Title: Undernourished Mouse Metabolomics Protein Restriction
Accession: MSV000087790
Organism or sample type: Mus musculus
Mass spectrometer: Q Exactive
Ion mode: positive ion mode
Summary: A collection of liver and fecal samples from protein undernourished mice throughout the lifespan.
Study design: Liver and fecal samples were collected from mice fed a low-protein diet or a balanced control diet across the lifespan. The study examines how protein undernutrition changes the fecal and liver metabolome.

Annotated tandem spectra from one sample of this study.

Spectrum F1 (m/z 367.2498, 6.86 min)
mz[55.018]=5.8 C3H3O+
mz[55.055]=26.8 C4H7+
mz[57.034]=8.5 C3H5O+
mz[67.055]=23.0 C5H7+
mz[69.070]=11.4 C5H9+
mz[71.086]=32.6 C5H11+
mz[79.055]=15.1 C6H7+
mz[81.034]=5.7 C5H5O+
mz[81.070]=21.4 C6H9+
mz[83.086]=9.9 C6H11+
mz[93.070]=13.6 C7H9+
mz[95.050]=8.5 C6H7O+
mz[95.086]=12.3 C7H11+
mz[97.102]=18.2 C7H13+
mz[99.081]=25.6 C6H11O+
mz[105.071]=9.3 C8H9+
mz[107.086]=10.7 C8H11+
mz[109.102]=6.6 C8H13+
mz[119.086]=5.6 C9H11+
mz[125.097]=10.3 C8H13O+
mz[133.102]=5.0 C10H13+
mz[151.113]=14.7 C10H15O+
mz[177.129]=6.5 C12H17O+
mz[189.113]=9.8 C9H17O4+
mz[275.202]=24.2 C18H27O2+ (loss of C3H8O3)
mz[293.213]=100.0 C18H29O3+ (loss of C3H6O2)
mz[349.239]=5.0 C21H33O4+ (loss of H2O)
mz[367.251]=50.0 C21H35O5+ (precursor)
-> The ion is C21H35O5+.

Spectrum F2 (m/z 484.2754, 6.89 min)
mz[55.055]=5.2 C4H7+
mz[67.055]=5.6 C5H7+
mz[69.070]=6.4 C5H9+
mz[81.070]=7.0 C6H9+
mz[83.086]=2.6
mz[93.070]=3.1
mz[95.086]=12.7 C7H11+
mz[97.102]=2.6
mz[107.086]=3.3
mz[109.102]=3.4
mz[111.081]=2.3
mz[123.081]=10.8 C8H11O+
mz[123.118]=5.1 C9H15+
mz[126.023]=36.5 C2H8NO3S+
mz[135.081]=5.5 C9H11O+
mz[151.076]=100.0 C9H11O2+
mz[175.112]=9.6 C12H15O+
mz[178.076]=2.3
mz[189.128]=2.6
mz[191.107]=22.9 C12H15O2+
mz[205.123]=6.2 C13H17O2+
mz[213.934]=2.2
mz[334.205]=3.2
mz[341.249]=3.0
mz[346.206]=6.8 C17H32NO4S+
mz[359.258]=10.1
mz[466.262]=4.6
mz[484.272]=3.0 C25H42NO6S+ (precursor)
-> C25H42NO6S+; most likely C25H41NO6S as [M+H]+. No structure assigned. Likely class: Prenol lipids.
Ranked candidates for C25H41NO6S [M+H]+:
- Cc1c(O)cc2c(c1C)OC(C)(CCCC(C)CCCC(C)C(=O)NCCS(=O)(=O)O)CC2 (in silico), p=20%
- none of these, p=80%

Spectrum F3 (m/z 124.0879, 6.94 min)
mz[52.042]=2.0
mz[66.034]=4.0 C4H4N+ (loss of C2H6N2)
mz[70.014]=2.2
mz[70.065]=2.5 C4H8N+ (loss of C2H2N2)
mz[74.985]=2.2
mz[81.045]=5.7 C4H5N2+ (loss of C2H5N)
mz[83.061]=32.0 C4H7N2+ (loss of C2H3N)
mz[96.045]=4.6
mz[107.061]=9.3 C6H7N2+ (loss of NH3)
mz[112.040]=3.7
mz[124.088]=100.0 C6H10N3+ (precursor)
-> The ion is C6H10N3+.

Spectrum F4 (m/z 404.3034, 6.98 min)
mz[55.055]=13.9 C4H7+
mz[67.055]=28.9 C5H7+
mz[69.070]=17.3 C5H9+
mz[79.055]=21.4 C6H7+
mz[81.070]=34.0 C6H9+
mz[83.086]=10.3 C6H11+
mz[91.055]=12.2 C7H7+
mz[93.070]=26.1 C7H9+
mz[95.086]=29.0 C7H11+
mz[97.065]=5.1 C6H9O+
mz[97.102]=6.0 C7H13+
mz[105.070]=12.7 C8H9+
mz[107.086]=16.4 C8H11+
mz[109.102]=10.1 C8H13+
mz[119.086]=8.0 C9H11+
mz[121.102]=29.6 C9H13+
mz[131.086]=4.7 C10H11+
mz[133.102]=11.9 C10H13+
mz[135.118]=22.0 C10H15+
mz[145.102]=4.7 C11H13+
mz[147.118]=10.5 C11H15+
mz[149.133]=9.1 C11H17+
mz[151.113]=5.9 C10H15O+
mz[161.133]=7.3 C12H17+
mz[277.218]=30.2 C18H29O2+
mz[295.228]=5.5 C18H31O3+
mz[351.255]=63.2 C21H35O4+ (loss of 2 H2O + NH3)
mz[369.265]=100.0 C21H37O5+ (loss of H2O + NH3)
-> C21H42NO6+; most likely C21H38O6 as [M+NH4]+. No structure assigned.

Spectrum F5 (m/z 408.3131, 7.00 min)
mz[79.055]=5.1 C6H7+
mz[81.070]=12.4 C6H9+
mz[93.070]=9.6 C7H9+
mz[95.086]=11.8 C7H11+
mz[105.070]=9.4 C8H9+
mz[107.086]=14.2 C8H11+
mz[109.102]=5.8 C8H13+
mz[119.086]=9.6 C9H11+
mz[121.102]=7.0 C9H13+
mz[131.086]=5.2 C10H11+
mz[133.102]=6.8 C10H13+
mz[135.117]=6.1 C10H15+
mz[145.102]=10.2 C11H13+
mz[147.118]=7.0 C11H15+
mz[157.102]=8.6 C12H13+
mz[159.118]=7.4 C12H15+
mz[161.133]=7.4 C12H17+
mz[171.118]=6.1 C13H15+
mz[173.134]=4.9 C13H17+
mz[185.133]=5.8 C14H17+
mz[213.165]=10.8 C16H21+
mz[227.181]=5.2
mz[267.212]=4.6
mz[319.245]=10.2 C24H31+ (loss of H11NO4)
mz[337.254]=36.1 C24H33O+ (loss of H9NO3)
mz[355.265]=100.0 C24H35O2+ (loss of 2 H2O + NH3)
mz[373.275]=57.1 C24H37O3+ (loss of H2O + NH3)
mz[408.312]=15.9 C24H42NO4+ (precursor)
-> The ion is C24H42NO4+. Likely class: Steroids and steroid derivatives.
Ranked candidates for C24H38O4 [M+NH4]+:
- Apocholic acid, CC(CCC(=O)O)C1CCC2=C3CCC4CC(O)CCC4(C)C3CC(O)C21C, p=37%
- 7alpha-hydroxy-3-oxo-5beta-cholan-24-oate, CC(CCC(=O)O)C1CCC2C3C(O)CC4CC(=O)CCC4(C)C3CCC12C, p=7%
- none of these, p=56%

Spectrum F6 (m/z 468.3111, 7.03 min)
mz[55.055]=2.2
mz[57.071]=4.7 C4H9+
mz[60.081]=14.3 C3H10N+
mz[67.055]=4.0
mz[69.070]=3.0
mz[71.073]=5.5
mz[71.086]=2.7
mz[79.055]=3.7
mz[81.070]=5.4 C6H9+
mz[86.097]=52.3 C5H12N+
mz[91.055]=2.2
mz[93.070]=2.5
mz[95.086]=6.4 C7H11+
mz[104.108]=100.0 C5H14NO+
mz[105.071]=2.2
mz[107.086]=3.1
mz[109.102]=4.4 C8H13+
mz[121.101]=2.8
mz[125.001]=24.7 C2H6O4P+
mz[135.117]=2.3
mz[137.060]=3.3
mz[175.113]=2.1
mz[184.074]=89.4 C5H15NO4P+
mz[285.242]=2.8
mz[415.324]=9.4
mz[450.300]=7.9 C22H45NO6P+ (loss of H2O)
mz[450.479]=2.2
mz[468.311]=36.7 C22H47NO7P+ (precursor)
-> Fragments are those of a lysophosphatidylcholine. Mass fits LPC 14:0, C22H46NO7P, as [M+H]+.

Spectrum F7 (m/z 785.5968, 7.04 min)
mz[67.055]=5.6 C5H7+
mz[79.055]=4.0
mz[81.070]=14.4 C6H9+
mz[83.086]=3.3
mz[93.070]=8.0 C7H9+
mz[95.086]=12.5 C7H11+
mz[105.070]=5.6 C8H9+
mz[107.086]=10.8 C8H11+
mz[109.102]=8.7 C8H13+
mz[119.086]=7.9 C9H11+
mz[121.102]=8.4 C9H13+
mz[133.102]=9.3 C10H13+
mz[135.118]=9.9 C10H15+
mz[145.102]=3.6
mz[147.118]=8.3 C11H15+
mz[149.134]=6.2 C11H17+
mz[159.118]=3.5
mz[161.133]=7.9 C12H17+
mz[175.149]=5.3 C13H19+
mz[189.164]=3.5
mz[195.139]=4.1 C12H19O2+
mz[215.181]=7.3 C16H23+
mz[247.170]=5.4 C16H23O2+
mz[261.185]=3.3
mz[321.259]=4.1 C24H33+
mz[339.269]=11.5 C24H35O+
mz[357.280]=100.0 C24H37O2+
mz[375.291]=4.8 C24H39O3+
-> The ion is C48H81O8+. Likely class: Steroids and steroid derivatives.
Ranked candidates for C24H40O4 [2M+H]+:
- Deoxycholic acid, CC(CCC(=O)O)C1CCC2C3CCC4CC(O)CCC4(C)C3CC(O)C12C, p=30%
- ChenoDeoxyCholic acid, CC(CCC(=O)O)C1CCC2C3C(O)CC4CC(O)CCC4(C)C3CCC12C, p=4%
- none of these, p=66%

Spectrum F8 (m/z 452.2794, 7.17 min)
mz[55.055]=12.5 C4H7+
mz[57.034]=8.4 C3H5O+
mz[57.070]=8.1 C4H9+
mz[62.061]=25.3 C2H8NO+
mz[67.055]=16.6 C5H7+
mz[69.070]=10.9 C5H9+
mz[79.054]=7.3 C6H7+
mz[81.070]=25.7 C6H9+
mz[83.086]=15.1 C6H11+
mz[86.097]=10.7
mz[93.070]=8.6 C7H9+
mz[95.086]=20.6 C7H11+
mz[97.101]=6.3 C7H13+
mz[104.107]=15.4
mz[107.086]=7.1 C8H11+
mz[109.102]=7.7 C8H13+
mz[123.831]=6.1
mz[124.906]=6.4
mz[280.265]=9.9 C18H34NO+
mz[311.259]=100.0 C19H35O3+
-> Lipid: LPE 16:1 (C21H42NO7P, [M+H]+). The chain is known only by its carbons and double bonds.

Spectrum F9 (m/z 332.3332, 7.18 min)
mz[55.055]=3.3
mz[57.071]=2.1
mz[58.066]=34.9 C3H8N+
mz[67.055]=6.0 C5H7+
mz[69.070]=4.7 C5H9+
mz[79.055]=4.3 C6H7+
mz[81.070]=10.4 C6H9+
mz[91.055]=100.0 C7H7+
mz[91.924]=2.2
mz[93.071]=3.2
mz[95.086]=7.2 C7H11+
mz[97.101]=4.1 C7H13+
mz[121.102]=6.2 C9H13+
mz[123.117]=2.8
mz[139.112]=7.5
mz[203.129]=8.0
mz[224.895]=2.6
mz[240.269]=17.8 C16H34N+ (loss of C7H8)
mz[259.191]=8.7
mz[279.233]=9.0
mz[332.333]=98.3 C23H42N+ (precursor)
-> [M]+ of C23H42N: Benzyl-dimethyl-tetradecylammonium, CCCCCCCCCCCCCC[N+](C)(C)Cc1ccccc1, or an isomer much like it. Likely class: Benzene and substituted derivatives.
Ranked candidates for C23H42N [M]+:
- Benzyl-dimethyl-tetradecylammonium, CCCCCCCCCCCCCC[N+](C)(C)Cc1ccccc1, p=96%
- none of these, p=4%

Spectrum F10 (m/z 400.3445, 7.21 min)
mz[57.034]=2.8
mz[57.071]=1.1
mz[58.066]=1.1
mz[60.081]=10.6 C3H10N+
mz[71.086]=2.7
mz[81.070]=1.4
mz[85.029]=100.0 C4H5O2+
mz[95.086]=2.1
mz[96.089]=1.1
mz[133.061]=1.8
mz[144.103]=2.3
mz[329.023]=1.3
mz[330.412]=1.2
mz[341.271]=3.2
mz[381.953]=1.2
mz[400.344]=47.7 C23H46NO4+ (precursor)
-> The ion is C23H46NO4+.

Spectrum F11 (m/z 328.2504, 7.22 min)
mz[55.018]=9.7 C3H3O+
mz[55.055]=21.9 C4H7+
mz[56.050]=13.3
mz[67.055]=39.1 C5H7+
mz[69.070]=23.0 C5H9+
mz[71.086]=17.5 C5H11+
mz[79.055]=14.1 C6H7+
mz[81.070]=29.4 C6H9+
mz[83.086]=9.4 C6H11+
mz[91.055]=20.9 C7H7+
mz[93.070]=23.3 C7H9+
mz[95.050]=13.9 C6H7O+
mz[95.086]=23.7 C7H11+
mz[99.081]=12.3 C6H11O+
mz[105.070]=18.0 C8H9+
mz[107.086]=21.4 C8H11+
mz[109.102]=23.9 C8H13+
mz[121.102]=8.2 C9H13+
mz[125.097]=17.8 C8H13O+
mz[131.086]=9.1 C10H11+
mz[133.102]=27.3 C10H13+
mz[135.117]=8.7 C10H15+
mz[151.113]=18.5 C10H15O+
mz[177.128]=18.2 C12H17O+
mz[275.201]=31.5 C18H27O2+ (loss of 2 H2O + NH3)
mz[292.301]=9.1
mz[293.213]=100.0 C18H29O3+ (loss of H2O + NH3)
mz[310.312]=61.1
-> C18H34NO4+; most likely C18H30O4 as [M+NH4]+. No structure assigned.

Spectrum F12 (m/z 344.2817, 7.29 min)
mz[55.055]=48.5 C4H7+
mz[67.055]=35.8 C5H7+
mz[69.070]=23.9 C5H9+
mz[71.086]=100.0 C5H11+
mz[79.055]=29.5 C6H7+
mz[81.070]=48.3 C6H9+
mz[83.086]=47.3 C6H11+
mz[91.055]=14.9 C7H7+
mz[93.070]=35.2 C7H9+
mz[95.086]=22.0 C7H11+
mz[97.102]=78.3 C7H13+
mz[99.081]=72.3 C6H11O+
mz[105.070]=13.1 C8H9+
mz[107.086]=40.0 C8H11+
mz[109.102]=18.0 C8H13+
mz[119.086]=12.3 C9H11+
mz[125.097]=67.5 C8H13O+
mz[135.081]=14.2 C9H11O+
mz[135.117]=15.7 C10H15+
mz[151.113]=24.5 C10H15O+
mz[163.113]=18.2 C11H15O+
mz[203.129]=89.4 C10H19O4+
mz[241.197]=14.0 C18H25+
mz[259.207]=20.3 C18H27O+ (loss of CH11NO3)
mz[277.217]=94.1 C18H29O2+ (loss of CH9NO2)
mz[291.232]=37.6 C19H31O2+ (loss of 2 H2O + NH3)
mz[309.242]=45.8
mz[327.081]=11.2
-> The ion is C19H38NO4+. Likely class: Fatty Acyls.

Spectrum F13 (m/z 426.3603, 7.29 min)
mz[55.055]=2.7
mz[57.034]=3.2
mz[60.081]=11.5 C3H10N+
mz[67.055]=1.5
mz[69.070]=3.0
mz[81.070]=2.3
mz[83.086]=1.7
mz[85.029]=100.0 C4H5O2+
mz[95.086]=1.7
mz[100.112]=1.9
mz[107.086]=1.8
mz[144.103]=2.0
mz[168.995]=1.7
mz[203.242]=1.5
mz[338.174]=1.4
mz[390.822]=1.6
mz[426.359]=51.1 C25H48NO4+ (precursor)
-> The ion is C25H48NO4+. Likely class: Fatty Acyls.

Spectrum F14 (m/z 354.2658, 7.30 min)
mz[53.933]=2.0
mz[55.055]=4.8 C4H7+
mz[67.055]=7.9 C5H7+
mz[71.086]=8.6 C5H11+
mz[79.054]=3.0
mz[81.034]=3.4
mz[81.070]=6.9 C6H9+
mz[83.086]=3.3
mz[84.009]=2.6
mz[93.071]=6.5 C7H9+
mz[95.086]=3.4
mz[99.081]=6.2 C6H11O+
mz[107.086]=7.7 C8H11+
mz[109.102]=3.7
mz[123.045]=3.7
mz[151.112]=4.5 C10H15O+
mz[153.092]=3.3
mz[165.092]=36.8 C10H13O2+
mz[171.102]=4.2 C9H15O3+
mz[193.029]=2.9
mz[193.123]=100.0 C12H17O2+
mz[196.945]=2.3
mz[245.191]=6.9 C17H25O+
mz[248.881]=2.7
mz[291.197]=90.1 C18H27O3+ (loss of C2H9NO)
mz[309.208]=9.6 C18H29O4+ (loss of C2H7N)
mz[347.033]=3.0
-> The ion is C20H36NO4+. Likely class: Fatty Acyls.

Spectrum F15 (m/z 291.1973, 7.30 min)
mz[55.055]=14.2 C4H7+
mz[67.055]=17.9 C5H7+
mz[71.086]=15.0 C5H11+
mz[71.953]=5.3
mz[79.055]=8.4 C6H7+
mz[81.070]=17.2 C6H9+
mz[82.952]=5.2
mz[91.054]=6.8 C7H7+
mz[93.070]=19.1 C7H9+
mz[95.086]=10.3 C7H11+
mz[105.070]=8.2 C8H9+
mz[107.086]=18.2 C8H11+
mz[119.086]=7.4 C9H11+
mz[121.101]=6.7 C9H13+
mz[121.154]=6.5
mz[123.044]=13.7 C7H7O2+
mz[147.118]=5.9 C11H15+
mz[151.112]=7.4 C10H15O+
mz[161.188]=6.6
mz[165.092]=70.0 C10H13O2+
mz[166.088]=11.0
mz[171.102]=7.5 C9H15O3+
mz[175.149]=7.4 C13H19+
mz[193.124]=100.0 C12H17O2+ (loss of C6H10O)
mz[205.900]=6.1
mz[245.191]=12.4 C17H25O+ (loss of CH2O2)
mz[263.205]=6.1
mz[291.197]=24.3 C18H27O3+ (precursor)
-> The ion is C18H27O3+.

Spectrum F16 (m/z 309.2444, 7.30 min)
mz[55.055]=8.3 C4H7+
mz[67.055]=10.6 C5H7+
mz[71.086]=11.2 C5H11+
mz[79.055]=9.1 C6H7+
mz[81.034]=5.0 C5H5O+
mz[81.070]=7.2 C6H9+
mz[83.086]=3.9
mz[91.055]=3.5
mz[93.070]=8.7 C7H9+
mz[95.050]=3.3
mz[95.086]=4.3 C7H11+
mz[97.102]=3.0
mz[99.081]=7.2 C6H11O+
mz[107.086]=8.4 C8H11+
mz[109.029]=3.6
mz[109.102]=6.7 C8H13+
mz[123.045]=8.4 C7H7O2+
mz[125.097]=4.9 C8H13O+
mz[135.081]=4.6 C9H11O+
mz[151.113]=4.5 C10H15O+
mz[153.092]=3.0
mz[165.092]=54.9 C10H13O2+
mz[171.103]=7.4 C9H15O3+
mz[177.128]=2.8
mz[193.123]=100.0 C12H17O2+
mz[245.191]=4.7 C17H25O+ (loss of C2H8O2)
mz[277.217]=4.7 C18H29O2+ (loss of CH4O)
mz[291.197]=43.1
-> The ion is C19H33O3+.

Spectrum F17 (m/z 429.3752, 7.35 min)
mz[67.055]=3.7
mz[68.027]=2.8
mz[69.070]=10.1 C5H9+
mz[81.070]=7.0 C6H9+
mz[83.086]=4.3 C6H11+
mz[93.070]=8.9 C7H9+
mz[95.086]=7.8 C7H11+
mz[97.102]=3.9
mz[105.070]=3.0
mz[121.102]=8.0 C9H13+
mz[123.118]=3.6
mz[149.097]=100.0 C10H13O+
mz[151.077]=6.9 C9H11O2+
mz[174.105]=5.8
mz[175.113]=8.6 C12H15O+
mz[189.128]=65.5 C13H17O+
mz[203.145]=10.2 C14H19O+
mz[411.366]=7.0 C29H47O+ (loss of H2O)
mz[429.376]=4.9 C29H49O2+ (precursor)
-> The ion is C29H49O2+. Likely class: Prenol lipids.

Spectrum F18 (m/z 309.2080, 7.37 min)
mz[55.055]=11.7 C4H7+
mz[67.055]=19.5 C5H7+
mz[71.086]=11.6
mz[79.055]=14.8 C6H7+
mz[81.070]=16.0 C6H9+
mz[83.086]=7.8 C6H11+
mz[91.055]=6.5 C7H7+
mz[93.070]=13.2 C7H9+
mz[95.050]=5.8 C6H7O+
mz[95.086]=9.8 C7H11+
mz[97.102]=6.9 C7H13+
mz[99.081]=7.9 C6H11O+
mz[107.086]=15.7 C8H11+
mz[109.029]=6.0
mz[109.102]=12.4 C8H13+
mz[125.097]=11.9 C8H13O+
mz[135.081]=6.8 C9H11O+
mz[151.113]=11.2 C10H15O+
mz[153.092]=6.7 C9H13O2+
mz[165.092]=100.0 C10H13O2+
mz[171.103]=11.9 C9H15O3+
mz[177.128]=6.1 C12H17O+
mz[179.144]=4.3
mz[193.124]=7.9 C12H17O2+
mz[245.191]=8.0 C17H25O+ (loss of CH2O2 + H2O)
mz[273.185]=4.3
mz[277.217]=8.4
mz[291.197]=77.5 C18H27O3+ (loss of H2O)
-> Level 3: related to FA 18:4;O, with +O (+15.9949 Da). Formula C18H28O4, [M+H]+. Treat the relationship as a lead only.

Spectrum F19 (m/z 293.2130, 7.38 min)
mz[55.055]=29.6 C4H7+
mz[67.055]=94.5 C5H7+
mz[69.070]=15.5 C5H9+
mz[71.086]=11.3 C5H11+
mz[79.055]=54.3 C6H7+
mz[81.070]=100.0 C6H9+
mz[83.086]=12.5 C6H11+
mz[91.055]=29.4 C7H7+
mz[93.070]=29.9 C7H9+
mz[95.050]=18.1 C6H7O+
mz[95.086]=95.9 C7H11+
mz[97.066]=12.1 C6H9O+
mz[105.071]=14.8 C8H9+
mz[107.050]=14.1 C7H7O+
mz[107.086]=30.9 C8H11+
mz[109.102]=34.8 C8H13+
mz[111.081]=11.7 C7H11O+
mz[119.087]=11.1 C9H11+
mz[121.102]=19.3 C9H13+
mz[123.117]=21.5 C9H15+
mz[131.086]=12.8 C10H11+
mz[133.102]=14.0 C10H13+
mz[137.133]=13.8 C10H17+
mz[149.097]=22.9 C10H13O+
mz[151.112]=19.3 C10H15O+
mz[173.133]=11.9 C13H17+
mz[275.202]=50.9 C18H27O2+ (loss of H2O)
mz[293.213]=39.5 C18H29O3+ (precursor)
-> The ion is C18H29O3+.

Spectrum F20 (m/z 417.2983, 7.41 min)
mz[55.018]=4.7 C3H3O+
mz[55.055]=12.9 C4H7+
mz[57.070]=12.1 C4H9+
mz[60.045]=43.9 C2H6NO+
mz[69.070]=15.8 C5H9+
mz[70.029]=8.0 C3H4NO+
mz[71.086]=5.1 C5H11+
mz[79.055]=7.7 C6H7+
mz[81.070]=9.0 C6H9+
mz[83.086]=21.5 C6H11+
mz[88.040]=9.7 C3H6NO2+
mz[93.070]=9.9 C7H9+
mz[95.086]=6.8 C7H11+
mz[97.102]=11.5 C7H13+
mz[106.050]=81.0 C3H8NO3+
mz[107.086]=6.3 C8H11+
mz[109.102]=5.2 C8H13+
mz[116.035]=35.3 C4H6NO3+
mz[121.102]=8.0 C9H13+
mz[145.062]=100.0 C5H9N2O3+
mz[163.072]=12.9 C5H11N2O4+
mz[187.072]=5.0 C7H11N2O4+
mz[237.223]=20.4 C16H29O+
mz[266.248]=9.1 C17H32NO+
mz[284.260]=17.0 C17H34NO2+
mz[312.255]=59.0 C18H34NO3+
mz[381.277]=14.8 C21H37N2O4+ (loss of 2 H2O)
mz[399.287]=48.1 C21H39N2O5+ (loss of H2O)
-> C21H41N2O6+; most likely C21H40N2O6 as [M+H]+. No structure assigned. Likely class: Carboxylic acids and derivatives.
Ranked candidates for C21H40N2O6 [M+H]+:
- CCCCCCCCCCCCCC(O)CC(=O)NCC(=O)NC(CO)C(=O)O (in silico), p=15%
- CC(C)CCCCCCCCCCC(O)CC(=O)NCC(=O)NC(CO)C(=O)O (in silico), p=6%
- none of these, p=79%
